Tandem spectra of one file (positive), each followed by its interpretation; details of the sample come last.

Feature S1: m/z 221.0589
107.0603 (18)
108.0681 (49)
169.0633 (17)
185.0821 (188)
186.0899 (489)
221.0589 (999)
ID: Composition C10H10ClN4+; not identified further. Retention 45 s.
Peaks:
  221.0589 = precursor
  186.0899 = C10H10N4+•
  185.0821 = C10H9N4+ loss of HCl
  108.0681 = C6H8N2+•

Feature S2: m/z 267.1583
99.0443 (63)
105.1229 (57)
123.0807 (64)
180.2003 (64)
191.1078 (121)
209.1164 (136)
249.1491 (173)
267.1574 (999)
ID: Tentative composition C15H23O4+. Retention 56 s.
Peaks:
  267.1574 = precursor
  249.1491 = C15H21O3+ loss of H2O
  209.1164 = C12H17O3+ loss of C3H6O
  191.1078 = C12H15O2+ loss of C3H8O2
  123.0807 = C8H11O+ loss of C7H12O3
  99.0443 = C5H7O2+ loss of C10H16O2

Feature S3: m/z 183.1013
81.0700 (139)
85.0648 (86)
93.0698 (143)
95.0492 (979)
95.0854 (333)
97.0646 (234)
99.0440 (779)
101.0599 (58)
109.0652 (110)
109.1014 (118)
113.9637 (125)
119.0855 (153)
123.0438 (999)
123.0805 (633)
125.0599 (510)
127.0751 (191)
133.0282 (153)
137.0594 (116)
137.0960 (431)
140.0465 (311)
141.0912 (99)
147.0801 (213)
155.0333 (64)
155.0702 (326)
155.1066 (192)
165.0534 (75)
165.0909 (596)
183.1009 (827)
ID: Composition C10H15O3+; not identified further. Retention 57 s.
Peaks:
  183.1009 = precursor
  165.0909 = C10H13O2+ loss of H2O
  155.1066 = C9H15O2+ loss of CO
  155.0702 = C8H11O3+ loss of C2H4
  147.0801 = C10H11O+ loss of 2 H2O
  141.0912 = C8H13O2+ loss of C2H2O
  140.0465 = C7H8O3+•
  137.0960 = C9H13O+ loss of CH2O2
  137.0594 = C8H9O2+ loss of C2H6O
  127.0751 = C7H11O2+ loss of C3H4O
  125.0599 = C7H9O2+ loss of C3H6O
  123.0805 = C8H11O+ loss of C2H4O2
  123.0438 = C7H7O2+ loss of C3H8O
  119.0855 = C9H11+ loss of CH2O2 + H2O
  109.1014 = C8H13+ loss of C2H2O3
  109.0652 = C7H9O+ loss of C3H6O2
  101.0599 = C5H9O2+ loss of C5H6O
  99.0440 = C5H7O2+ loss of C5H8O
  97.0646 = C6H9O+ loss of C4H6O2
  95.0854 = C7H11+ loss of C3H4O3
  95.0492 = C6H7O+ loss of C4H8O2
  93.0698 = C7H9+ loss of C3H6O3
  85.0648 = C5H9O+ loss of C5H6O2
  81.0700 = C6H9+ loss of C4H6O3

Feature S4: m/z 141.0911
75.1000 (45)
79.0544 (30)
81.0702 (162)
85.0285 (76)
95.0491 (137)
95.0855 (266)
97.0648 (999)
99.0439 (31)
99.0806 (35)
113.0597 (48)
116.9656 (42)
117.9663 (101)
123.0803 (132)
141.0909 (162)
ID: Composition C8H13O2+; not identified further. Retention 90 s.
Peaks:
  141.0909 = precursor
  123.0803 = C8H11O+ loss of H2O
  113.0597 = C6H9O2+ loss of C2H4
  97.0648 = C6H9O+ loss of C2H4O
  95.0855 = C7H11+ loss of CH2O2
  95.0491 = C6H7O+ loss of C2H6O
  85.0285 = C4H5O2+ loss of C4H8
  81.0702 = C6H9+ loss of C2H4O2

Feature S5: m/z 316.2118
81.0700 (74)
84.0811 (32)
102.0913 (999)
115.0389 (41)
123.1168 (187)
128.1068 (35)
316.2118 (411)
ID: C16H30NO5+; most likely C16H29NO5 as [M+H]+. No structure assigned. Likely class: Fatty Acyls. Retention 123 s.
Possible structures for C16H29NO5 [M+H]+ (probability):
  COC(=O)CCC(=O)OCCN1C(C)(C)CC(O)CC1(C)C, p=0.11
  CC1(C)CC(OC(=O)CCCC(=O)O)CC(C)(C)N1CCO (in silico), p=0.03
  COC(=O)CCC(=O)OC1CC(C)(C)N(CCO)C(C)(C)C1 (in silico), p=0.03
  not listed, p=0.83
Peaks:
  316.2118 = precursor
  123.1168 = C9H15+ loss of C7H15NO5
  115.0389 = C5H7O3+
  102.0913 = C5H12NO+
  81.0700 = C6H9+

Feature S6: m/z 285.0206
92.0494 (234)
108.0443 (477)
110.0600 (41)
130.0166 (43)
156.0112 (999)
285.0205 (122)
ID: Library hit: Sulfachloropyridazine; C10H9ClN4O2S; [M+H]+; Nc1ccc(S(=O)(=O)Nc2ccc(Cl)nn2)cc1. Belongs to Benzene and substituted derivatives. Retention 162 s.
Peaks:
  285.0205 = precursor
  156.0112 = C6H6NO2S+ (*S(=O)(=O)c1ccc(N)cc1)
  130.0166 = C4H5ClN3+ (*Nc1ccc(Cl)nn1)
  110.0600 = C6H8NO+ loss of C4H2ClN3OS
  108.0443 = C6H6NO+ loss of C4H4ClN3OS
  92.0494 = C6H6N+ (*c1ccc(N)cc1)

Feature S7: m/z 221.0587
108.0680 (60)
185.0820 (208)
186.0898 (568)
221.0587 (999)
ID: C10H10ClN4+; most likely C10H9ClN4 as [M+H]+. No structure assigned. Retention 163 s.
Possible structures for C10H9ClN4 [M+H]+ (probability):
  4-N-(6-chloropyridazin-3-yl)benzene-1,4-diamine, Nc1ccc(Nc2ccc(Cl)nn2)cc1, p=0.29
  4-N-(5-chloropyrimidin-2-yl)benzene-1,4-diamine, Nc1ccc(Nc2ncc(Cl)cn2)cc1, p=0.04
  Nc1ccc(Nc2nccc(Cl)n2)cc1 (in silico), p=0.03
  not listed, p=0.64
Peaks:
  221.0587 = precursor
  186.0898 = C10H10N4+•
  185.0820 = C10H9N4+ loss of HCl
  108.0680 = C6H8N2+•

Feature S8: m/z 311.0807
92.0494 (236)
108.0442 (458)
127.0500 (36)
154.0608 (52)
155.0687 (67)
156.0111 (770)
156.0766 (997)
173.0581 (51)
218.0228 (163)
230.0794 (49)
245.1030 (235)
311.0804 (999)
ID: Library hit: Sulfadimethoxine; C12H14N4O4S; [M+H]+; COc1cc(NS(=O)(=O)c2ccc(N)cc2)nc(OC)n1. Regioisomers cannot be ruled out by MS2. Compound class: Benzene and substituted derivatives. Retention 207 s.
Peaks:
  311.0804 = precursor
  245.1030 = C12H13N4O2+ loss of H2O2S
  218.0228 = C6H8N3O4S+ (*S(=O)(=O)Nc1cc(OC)nc(OC)n1)
  156.0766 = C6H10N3O2+ (*Nc1cc(OC)nc(OC)n1)
  156.0111 = C6H6NO2S+ (*S(=O)(=O)c1ccc(N)cc1)
  154.0608 = C6H8N3O2+ (*Nc1cc(OC)nc(OC)n1)
  127.0500 = C5H7N2O2+ loss of C7H8N2O2S
  108.0442 = C6H6NO+
  92.0494 = C6H6N+ (*c1ccc(N)cc1)

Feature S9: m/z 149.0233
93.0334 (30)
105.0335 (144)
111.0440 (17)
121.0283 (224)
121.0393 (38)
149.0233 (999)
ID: Composition C8H5O3+; not identified further. Retention 280 s.
Peaks:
  149.0233 = precursor
  121.0283 = C7H5O2+ loss of CO
  105.0335 = C7H5O+ loss of CO2
  93.0334 = C6H5O+ loss of C2O2

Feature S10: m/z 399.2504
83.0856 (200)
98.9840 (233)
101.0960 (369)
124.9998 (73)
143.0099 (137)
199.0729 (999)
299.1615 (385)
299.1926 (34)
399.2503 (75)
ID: C18H39O7P, seen as [M+H]+. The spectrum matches Tri(butoxyethyl)phosphate, CCCCOCCOP(=O)(OCCOCCCC)OCCOCCCC (MSI level 2). Retention 365 s.
Peaks:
  399.2503 = precursor
  299.1615 = C12H28O6P+ (*OP(=O)(OCCOCCCC)OCCOCCCC)
  199.0729 = C6H16O5P+
  143.0099 = C2H8O5P+
  124.9998 = C2H6O4P+
  101.0960 = C6H13O+ (*CCOCCCC)
  98.9840 = H4O4P+
  83.0856 = C6H11+

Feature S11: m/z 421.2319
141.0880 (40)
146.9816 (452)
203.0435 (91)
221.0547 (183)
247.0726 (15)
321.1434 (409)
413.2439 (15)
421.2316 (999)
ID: C18H39NaO7P+; most likely C18H39O7P as [M+Na]+. No structure assigned. Retention 365 s.
Possible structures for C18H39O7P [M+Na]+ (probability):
  Tri(butoxyethyl)phosphate, CCCCOCCOP(=O)(OCCOCCCC)OCCOCCCC, p=0.17
  not listed, p=0.83
Peaks:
  421.2316 = precursor
  321.1434 = C12H27NaO6P+ loss of C6H12O
  221.0547 = C6H15NaO5P+
  203.0435 = C6H13NaO4P+
  146.9816 = C2H5NaO4P+
  141.0880 = C6H14NaO2+

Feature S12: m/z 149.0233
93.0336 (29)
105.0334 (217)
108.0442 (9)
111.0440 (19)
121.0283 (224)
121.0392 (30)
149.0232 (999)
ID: Composition C8H5O3+; not identified further. Retention 373 s.
Peaks:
  149.0232 = precursor
  121.0283 = C7H5O2+ loss of CO
  105.0334 = C7H5O+ loss of CO2
  93.0336 = C6H5O+ loss of C2O2

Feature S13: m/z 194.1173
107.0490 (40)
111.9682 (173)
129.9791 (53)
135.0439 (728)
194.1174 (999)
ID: Composition C11H16NO2+; not identified further. Retention 588 s.
Possible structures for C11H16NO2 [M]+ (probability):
  (4-carboxyphenyl)methyl-trimethylazanium, C[N+](C)(C)Cc1ccc(C(=O)O)cc1, p=0.32
  not listed, p=0.68
Peaks:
  194.1174 = precursor
  135.0439 = C8H7O2+ loss of C3H9N
  107.0490 = C7H7O+ loss of C4H9NO

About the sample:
Acquired on: Q Exactive
Study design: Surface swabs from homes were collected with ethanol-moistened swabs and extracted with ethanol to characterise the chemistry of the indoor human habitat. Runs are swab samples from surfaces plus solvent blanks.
Sample metadata: run type: blank
Title: Homechem LCMS data
